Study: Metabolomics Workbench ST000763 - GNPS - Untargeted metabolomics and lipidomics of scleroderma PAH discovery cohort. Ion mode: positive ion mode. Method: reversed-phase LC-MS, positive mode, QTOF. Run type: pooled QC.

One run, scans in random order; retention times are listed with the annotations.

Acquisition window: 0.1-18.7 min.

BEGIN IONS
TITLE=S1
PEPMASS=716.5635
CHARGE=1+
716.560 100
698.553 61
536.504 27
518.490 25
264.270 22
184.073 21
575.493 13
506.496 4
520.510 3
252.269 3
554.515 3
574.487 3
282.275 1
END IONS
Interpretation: Level 3: C40H77NO9 | [M+H]+ | HexCer 34:1;O3 or isomer. Belongs to hexosylceramide. RT = 5.9 min.
Peaks:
  716.560: precursor
  698.553: C40H76NO8+
  536.504: C34H66NO3+
  518.490: C34H64NO2+
  506.496: C33H64NO2+
  264.270: C18H34N+
  252.269: C17H34N+
  184.073: C9H12O4+•

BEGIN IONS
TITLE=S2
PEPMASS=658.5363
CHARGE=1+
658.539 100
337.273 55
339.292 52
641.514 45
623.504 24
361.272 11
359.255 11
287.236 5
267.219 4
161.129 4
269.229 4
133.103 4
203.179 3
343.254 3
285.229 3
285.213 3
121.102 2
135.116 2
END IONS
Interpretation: Ion formula C41H72NO5+; adduct and structure open. Likely class: Glycerolipids. Confidence 1.00. RT = 7.2 min.
Peaks:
  658.539: precursor
  641.514: C41H69O5+
  623.504: C41H67O4+
  361.272: C23H37O3+
  337.273: C21H37O3+
  287.236: C20H31O+
  203.179: C15H23+
  135.116: C10H15+
  121.102: C9H13+

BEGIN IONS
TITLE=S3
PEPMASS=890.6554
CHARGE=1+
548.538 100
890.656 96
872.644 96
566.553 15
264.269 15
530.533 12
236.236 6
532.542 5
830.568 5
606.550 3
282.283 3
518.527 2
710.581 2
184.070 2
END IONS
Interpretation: C48H92NO13+; most likely C48H91NO13 as [M+H]+. No structure assigned. Likely class: Sphingolipids. Confidence 0.98. RT = 6.5 min.
Peaks:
  890.656: precursor
  872.644: C48H90NO12+
  566.553: C36H72NO3+
  548.538: C36H70NO2+
  532.542: C36H70NO+
  264.269: C18H34N+
  236.236: C16H30N+

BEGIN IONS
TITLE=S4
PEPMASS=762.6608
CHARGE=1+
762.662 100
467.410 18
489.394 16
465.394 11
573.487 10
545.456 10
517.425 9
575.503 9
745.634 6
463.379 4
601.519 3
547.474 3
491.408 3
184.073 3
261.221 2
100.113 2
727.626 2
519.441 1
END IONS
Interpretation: Ion formula C47H88NO6+; adduct and structure open. Likely class: Glycerolipids. Confidence 1.00. RT = 9.3 min.
Peaks:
  762.662: precursor
  745.634: C47H85O6+
  727.626: C47H83O5+
  601.519: C39H69O4+
  575.503: C37H67O4+
  573.487: C37H65O4+
  547.474: C35H63O4+
  545.456: C35H61O4+
  519.441: C33H59O4+
  517.425: C33H57O4+
  491.408: C31H55O4+
  489.394: C31H53O4+
  467.410: C29H55O4+
  465.394: C29H53O4+
  463.379: C29H51O4+
  261.221: C18H29O+
  184.073: C9H12O4+•

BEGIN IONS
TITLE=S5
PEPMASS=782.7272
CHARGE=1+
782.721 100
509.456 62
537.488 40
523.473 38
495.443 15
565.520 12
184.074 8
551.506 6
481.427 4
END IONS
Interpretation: Ion formula probably C48H96NO6+. RT = 10.1 min.
Peaks:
  782.721: precursor
  565.520: C36H69O4+
  551.506: C35H67O4+
  537.488: C34H65O4+
  523.473: C33H63O4+
  509.456: C32H61O4+
  495.443: C31H59O4+
  481.427: C30H57O4+
  184.074: C9H12O4+•

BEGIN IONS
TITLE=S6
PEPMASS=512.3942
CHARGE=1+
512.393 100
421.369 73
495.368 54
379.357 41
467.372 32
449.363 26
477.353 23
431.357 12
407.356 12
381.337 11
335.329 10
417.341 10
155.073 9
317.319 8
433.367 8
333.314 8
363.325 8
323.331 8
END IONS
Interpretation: C29H54NO6+; most likely C29H50O6 as [M+NH4]+. No structure assigned. Confidence 0.87. RT = 3.8 min.
Peaks:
  512.393: precursor
  495.368: C29H51O6+
  467.372: C28H51O5+
  449.363: C28H49O4+
  433.367: C28H49O3+
  421.369: C27H49O3+
  381.337: C24H45O3+
  379.357: C25H47O2+
  363.325: C24H43O2+
  335.329: C23H43O+
  333.314: C23H41O+
  323.331: C22H43O+
  317.319: C23H41+
  155.073: C11H9N+•

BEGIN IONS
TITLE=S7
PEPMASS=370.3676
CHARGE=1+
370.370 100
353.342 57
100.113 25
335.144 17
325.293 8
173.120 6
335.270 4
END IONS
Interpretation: Ion formula C23H48NO2+; adduct and structure open. Confidence 0.92. RT = 4.0 min.
Peaks:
  370.370: precursor
  353.342: C23H45O2+

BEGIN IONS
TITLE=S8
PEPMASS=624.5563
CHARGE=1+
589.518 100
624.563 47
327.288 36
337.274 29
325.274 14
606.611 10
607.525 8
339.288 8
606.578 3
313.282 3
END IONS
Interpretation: diacylglycerol; DG 35:2; C38H70O5; [M+NH4]+. RT = 7.8 min.
Peaks:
  624.563: precursor
  589.518: C38H69O4+
  339.288: C21H39O3+
  337.274: C21H37O3+
  327.288: C20H39O3+
  325.274: C20H37O3+

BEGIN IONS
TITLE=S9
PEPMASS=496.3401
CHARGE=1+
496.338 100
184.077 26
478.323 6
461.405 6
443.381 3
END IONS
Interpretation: Ion formula C24H51NO7P+; adduct and structure open. Likely class: Glycerophospholipids. Confidence 0.92. RT = 2.8 min.
Peaks:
  496.338: precursor
  184.077: C12H10NO+

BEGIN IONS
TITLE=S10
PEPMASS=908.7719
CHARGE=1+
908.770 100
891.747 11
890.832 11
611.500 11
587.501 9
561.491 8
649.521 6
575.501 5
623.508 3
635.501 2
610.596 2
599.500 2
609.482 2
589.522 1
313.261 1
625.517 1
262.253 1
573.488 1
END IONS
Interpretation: Ion formula C58H102NO6+; adduct and structure open. Likely class: Glycerolipids. Confidence 0.96. RT = 10.0 min.
Peaks:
  908.770: precursor
  891.747: C58H99O6+
  649.521: C43H69O4+
  635.501: C42H67O4+
  625.517: C41H69O4+
  623.508: C37H69NO6+•
  611.500: C40H67O4+
  610.596: C42H76NO+
  599.500: C39H67O4+
  587.501: C38H67O4+
  575.501: C37H67O4+
  573.488: C37H65O4+
  262.253: C18H32N+

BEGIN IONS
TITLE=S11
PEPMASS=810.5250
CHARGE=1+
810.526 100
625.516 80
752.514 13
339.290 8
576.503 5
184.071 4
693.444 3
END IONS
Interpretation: Lipid: PS 38:5 (C44H76NO10P, [M+H]+). RT = 5.6 min.
Peaks:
  810.526: precursor
  339.290: C21H39O3+

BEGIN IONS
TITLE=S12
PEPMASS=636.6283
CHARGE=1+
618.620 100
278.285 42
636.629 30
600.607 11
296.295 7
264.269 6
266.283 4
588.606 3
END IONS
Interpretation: C41H82NO3+; most likely C41H81NO3 as [M+H]+. No structure assigned. Likely class: Sphingolipids. Confidence 0.99. RT = 8.5 min.
Peaks:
  636.629: precursor
  618.620: C41H80NO2+
  600.607: C41H78NO+
  296.295: C19H38NO+
  278.285: C19H36N+
  266.283: C18H36N+
  264.269: C18H34N+

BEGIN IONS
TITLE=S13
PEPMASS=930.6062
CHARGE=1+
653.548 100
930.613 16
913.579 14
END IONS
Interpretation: C49H89NO13P+; most likely C49H85O13P as [M+NH4]+. No structure assigned. Likely class: Glycerophospholipids. Confidence 1.00. RT = 6.0 min.
Peaks:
  930.613: precursor
  913.579: C49H86O13P+

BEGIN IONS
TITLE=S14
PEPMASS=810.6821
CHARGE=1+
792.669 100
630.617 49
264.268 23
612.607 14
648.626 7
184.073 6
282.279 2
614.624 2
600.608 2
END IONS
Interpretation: Ion formula C48H92NO8+; adduct and structure open. Likely class: Sphingolipids. Confidence 1.00. RT = 7.9 min.
Peaks:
  792.669: C48H90NO7+
  648.626: C42H82NO3+
  630.617: C42H80NO2+
  612.607: C42H78NO+
  264.268: C18H34N+

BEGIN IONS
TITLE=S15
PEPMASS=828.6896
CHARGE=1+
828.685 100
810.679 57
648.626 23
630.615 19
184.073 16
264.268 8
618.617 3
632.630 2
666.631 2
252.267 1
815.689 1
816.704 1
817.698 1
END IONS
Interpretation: C48H94NO9+ fits the precursor and fragments; [M+H]+ of C48H93NO9. Structure not assigned. RT = 8.2 min.
Peaks:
  828.685: precursor
  810.679: C48H92NO8+
  648.626: C42H82NO3+
  632.630: C42H82NO2+
  630.615: C42H80NO2+
  618.617: C41H80NO2+
  264.268: C18H34N+
  184.073: C9H12O4+•

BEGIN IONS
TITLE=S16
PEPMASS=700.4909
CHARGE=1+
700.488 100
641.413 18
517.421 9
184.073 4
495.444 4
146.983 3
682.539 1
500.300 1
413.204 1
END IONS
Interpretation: Tentative: PC 28:0 (C36H72NO8P, [M+Na]+). Belongs to phosphatidylcholine. RT = 5.2 min.
Peaks:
  700.488: precursor
  641.413: C33H63NaO8P+
  517.421: C31H58NaO4+
  413.204: C19H35NaO6P+
  146.983: C2H5NaO4P+

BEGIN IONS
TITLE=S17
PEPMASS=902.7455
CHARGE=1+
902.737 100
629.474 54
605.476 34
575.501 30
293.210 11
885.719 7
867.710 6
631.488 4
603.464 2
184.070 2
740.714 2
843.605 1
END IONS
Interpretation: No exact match. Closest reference: TG 52:5 ([M+NH4]+ 870.7545), shifted by +31.9898 (+O2). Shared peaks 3, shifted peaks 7. So [M+NH4]+ of C55H96O8. Probably two more oxygens; the site is not known. The link is tentative. RT = 8.7 min.
Peaks:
  902.737: precursor
  885.719: C55H97O8+
  867.710: C55H95O7+
  629.474: C39H65O6+
  605.476: C37H65O6+
  603.464: C37H63O6+
  575.501: C37H67O4+
  293.210: C18H29O3+

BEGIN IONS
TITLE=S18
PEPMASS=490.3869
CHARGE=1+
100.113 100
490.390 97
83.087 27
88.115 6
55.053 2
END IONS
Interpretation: Ion formula C30H52NO4+; adduct and structure open. Likely class: Steroids and steroid derivatives. Confidence 0.99. RT = 10.7 min.
Peaks:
  490.390: precursor
  100.113: C6H14N+

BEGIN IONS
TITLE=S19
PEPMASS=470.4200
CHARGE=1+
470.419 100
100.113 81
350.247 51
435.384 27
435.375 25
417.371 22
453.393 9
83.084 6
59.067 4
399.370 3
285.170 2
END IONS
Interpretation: Ion formula C28H56NO4+; adduct and structure open. Confidence 0.98. RT = 3.4 min.
Peaks:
  470.419: precursor
  453.393: C28H53O4+
  435.384: C28H51O3+
  417.371: C28H49O2+

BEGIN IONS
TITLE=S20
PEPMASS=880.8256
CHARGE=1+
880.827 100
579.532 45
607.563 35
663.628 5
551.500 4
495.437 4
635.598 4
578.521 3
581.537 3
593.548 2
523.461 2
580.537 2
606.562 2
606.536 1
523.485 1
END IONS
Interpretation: C55H110NO6+; most likely C55H106O6 as [M+NH4]+. No structure assigned. Likely class: Glycerolipids. Confidence 0.97. RT = 11.0 min.
Peaks:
  880.827: precursor
  663.628: C43H83O4+
  635.598: C41H79O4+
  607.563: C39H75O4+
  593.548: C38H73O4+
  579.532: C37H71O4+
  551.500: C35H67O4+

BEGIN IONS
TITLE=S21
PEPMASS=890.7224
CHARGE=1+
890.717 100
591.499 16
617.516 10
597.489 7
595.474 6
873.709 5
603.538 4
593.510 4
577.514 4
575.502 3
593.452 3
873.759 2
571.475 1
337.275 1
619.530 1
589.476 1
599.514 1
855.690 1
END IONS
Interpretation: Ion formula C57H96NO6+; adduct and structure open. Likely class: Glycerolipids. Confidence 0.99. RT = 9.5 min.
Peaks:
  890.717: precursor
  855.690: C57H91O5+
  619.530: C39H71O5+
  617.516: C39H69O5+
  597.489: C39H65O4+
  595.474: C39H63O4+
  591.499: C37H67O5+
  575.502: C37H67O4+
  337.275: C21H37O3+

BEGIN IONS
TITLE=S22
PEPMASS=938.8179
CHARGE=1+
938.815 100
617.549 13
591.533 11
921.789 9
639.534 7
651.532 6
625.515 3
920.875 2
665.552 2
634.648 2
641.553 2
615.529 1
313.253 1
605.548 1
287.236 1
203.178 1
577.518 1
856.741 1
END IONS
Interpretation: Level 3: TG 57:6 | C60H104O6 | [M+NH4]+. RT = 10.5 min.
Peaks:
  938.815: precursor
  921.789: C60H105O6+
  856.741: C54H98NO6+
  665.552: C44H73O4+
  651.532: C43H71O4+
  641.553: C42H73O4+
  639.534: C42H71O4+
  634.648: C42H84NO2+
  617.549: C40H73O4+
  605.548: C39H73O4+
  591.533: C38H71O4+
  577.518: C37H69O4+
  313.253: C22H33O+
  287.236: C20H31O+
  203.178: C15H23+

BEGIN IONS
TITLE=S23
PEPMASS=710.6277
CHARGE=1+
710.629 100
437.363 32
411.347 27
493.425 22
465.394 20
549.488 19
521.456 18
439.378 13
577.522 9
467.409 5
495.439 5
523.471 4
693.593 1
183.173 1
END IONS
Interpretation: Ion formula C43H84NO6+; adduct and structure open. Likely class: Glycerolipids. Confidence 1.00. RT = 9.1 min.
Peaks:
  710.629: precursor
  549.488: C35H65O4+
  523.471: C33H63O4+
  521.456: C33H61O4+
  495.439: C31H59O4+
  493.425: C31H57O4+
  467.409: C29H55O4+
  465.394: C29H53O4+
  439.378: C27H51O4+
  437.363: C27H49O4+
  411.347: C25H47O4+

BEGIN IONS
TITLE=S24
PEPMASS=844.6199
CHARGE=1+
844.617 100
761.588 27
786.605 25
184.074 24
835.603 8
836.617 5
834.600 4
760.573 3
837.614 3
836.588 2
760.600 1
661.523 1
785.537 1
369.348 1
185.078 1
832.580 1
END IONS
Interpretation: ether phosphatidylcholine; PC O-42:8; C50H86NO7P; [M+H]+. RT = 6.7 min.
Peaks:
  844.617: precursor
  760.600: C46H83NO5P+
  760.573: C46H81O6P+•
  184.074: C5H15NO4P+

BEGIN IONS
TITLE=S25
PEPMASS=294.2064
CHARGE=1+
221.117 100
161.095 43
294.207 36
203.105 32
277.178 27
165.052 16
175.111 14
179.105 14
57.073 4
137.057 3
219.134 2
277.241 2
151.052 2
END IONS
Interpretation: Ion formula C17H28NO3+; adduct and structure open. Likely class: Benzene and substituted derivatives. Confidence 1.00. RT = 1.0 min.
Peaks:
  294.207: precursor
  277.178: C17H25O3+
  221.117: C13H17O3+
  175.111: C12H15O+
  161.095: C11H13O+

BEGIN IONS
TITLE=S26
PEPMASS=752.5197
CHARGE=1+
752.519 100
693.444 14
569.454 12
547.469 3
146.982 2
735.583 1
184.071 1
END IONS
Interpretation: C40H76NNaO8P+; most likely C40H76NO8P as [M+Na]+. No structure assigned. Likely class: Glycerophospholipids. Confidence 0.95. RT = 5.6 min.
Peaks:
  752.519: precursor
  693.444: C37H67NaO8P+
  146.982: C2H5NaO4P+
